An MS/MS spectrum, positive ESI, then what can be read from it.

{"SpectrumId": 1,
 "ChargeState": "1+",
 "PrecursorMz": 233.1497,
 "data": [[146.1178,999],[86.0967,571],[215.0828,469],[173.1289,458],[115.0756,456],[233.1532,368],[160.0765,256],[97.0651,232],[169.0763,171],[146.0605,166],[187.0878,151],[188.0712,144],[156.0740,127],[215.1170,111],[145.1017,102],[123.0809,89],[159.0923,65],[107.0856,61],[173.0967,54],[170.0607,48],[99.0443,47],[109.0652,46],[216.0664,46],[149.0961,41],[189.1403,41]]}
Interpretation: C10H21N2O4+; most likely C10H20N2O4 as [M+H]+. No structure assigned. Class: Carboxylic acids and derivatives. Confidence 0.96. RT = 3.2 min.
Peak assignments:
  86.0967: C5H12N+
  97.0651: C6H9O+
  99.0443: C5H7O2+
  107.0856: C8H11+
  109.0652: C7H9O+
  115.0756: C6H11O2+
  123.0809: C8H11O+
  146.1178: C7H16NO2+ (C3H5NO2 lost)
  173.1289: C8H17N2O2+ (C2H4O2 lost)

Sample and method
Species: Pseudo-nitzschia galaxiae
Mass spectrometer: Q-Exactive
Extract: unfiltered
Material: culture dissolved organic matter
Title: Pseudonitzschia Metabolomes
